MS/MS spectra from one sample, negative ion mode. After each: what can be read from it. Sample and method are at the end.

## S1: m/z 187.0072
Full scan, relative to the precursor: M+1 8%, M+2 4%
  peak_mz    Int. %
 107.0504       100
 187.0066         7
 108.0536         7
Ion formula C7H7O4S-; adduct and structure open. Class: Organic sulfuric acids and derivatives. Confidence 1.00. Observed at 3.0 min. CE 15.
Fragment ions: m/z 107.0504 C7H7O-; m/z 187.0066 precursor

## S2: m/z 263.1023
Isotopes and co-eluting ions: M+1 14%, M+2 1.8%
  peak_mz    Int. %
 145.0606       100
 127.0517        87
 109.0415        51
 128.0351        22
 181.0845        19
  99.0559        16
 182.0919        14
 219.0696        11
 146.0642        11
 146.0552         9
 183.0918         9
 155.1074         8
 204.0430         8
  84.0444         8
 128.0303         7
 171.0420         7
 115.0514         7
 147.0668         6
C13H16N2O4, [M-H]-: Phenylacetylglutamine or an isomer (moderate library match). NC(=O)CCC(NC(=O)Cc1ccccc1)C(=O)O. (Organic acids and derivatives > Carboxylic acids and derivatives). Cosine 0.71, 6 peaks. Observed at 2.6 min. CE 15.
Fragment ions: m/z 84.0444 C4H6NO-; m/z 109.0415 C5H5N2O-; m/z 127.0517 C5H7N2O2-; m/z 128.0351 C5H6NO3-; m/z 145.0606 C5H9N2O3-

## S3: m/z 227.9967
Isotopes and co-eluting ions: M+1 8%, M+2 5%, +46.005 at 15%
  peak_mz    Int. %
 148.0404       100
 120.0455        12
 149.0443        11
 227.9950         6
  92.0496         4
Ion formula C8H6NO5S-; adduct and structure open. Confidence 1.00. Observed at 1.8 min. CE 15.
Fragment ions: m/z 120.0455 C7H6NO-; m/z 148.0404 C8H6NO2-; m/z 227.9950 precursor

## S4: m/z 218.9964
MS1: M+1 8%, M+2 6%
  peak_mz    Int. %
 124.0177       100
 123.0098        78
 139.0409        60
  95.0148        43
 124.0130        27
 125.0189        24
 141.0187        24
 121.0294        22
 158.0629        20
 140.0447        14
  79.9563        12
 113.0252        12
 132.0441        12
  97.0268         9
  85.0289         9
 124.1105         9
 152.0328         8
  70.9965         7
Tentative composition C7H7O6S-. Confidence 0.69. Observed at 1.8 min. CE 15.
Candidates for C7H8O6S [M-H]-, with the chance of each: Methylpyrogallol sulfate 2, COc1cccc(OS(=O)(=O)O)c1O, p=0.17; 2-methylpyrogallol sulfate, COc1c(O)cccc1OS(=O)(=O)O, p=0.08; Methylpyrogallol sulfate 1, COc1cccc(O)c1OS(=O)(=O)O, p=0.05; 2,5-dihydroxy-4-methoxybenzenesulfonic acid, COc1cc(O)c(S(=O)(=O)O)cc1O, p=0.04; not listed, p=0.66
Fragment ions: m/z 70.9965 C3H3S-; m/z 85.0289 C4H5O2-; m/z 95.0148 C5H3O2-; m/z 113.0252 C5H5O3-; m/z 121.0294 C7H5O2-; m/z 139.0409 C7H7O3-; m/z 141.0187 C6H5O4-

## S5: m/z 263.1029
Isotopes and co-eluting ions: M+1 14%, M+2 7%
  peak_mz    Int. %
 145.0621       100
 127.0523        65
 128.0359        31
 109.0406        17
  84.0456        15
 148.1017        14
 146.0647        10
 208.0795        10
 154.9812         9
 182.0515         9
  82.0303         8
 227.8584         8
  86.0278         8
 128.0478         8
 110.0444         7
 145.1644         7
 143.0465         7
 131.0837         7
Level 3: C13H16N2O4 | [M-H]- | Phenylacetylglutamine or isomer | NC(=O)CCC(NC(=O)Cc1ccccc1)C(=O)O. Class: Organic acids and derivatives / Carboxylic acids and derivatives. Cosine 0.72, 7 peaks. Observed at 2.7 min. CE 15.
Fragment ions: m/z 82.0303 C4H4NO-; m/z 84.0456 C4H6NO-; m/z 109.0406 C5H5N2O-; m/z 127.0523 C5H7N2O2-; m/z 128.0359 C5H6NO3-; m/z 145.0621 C5H9N2O3-

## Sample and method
Acquired on: Waters SYNAPT G2-S
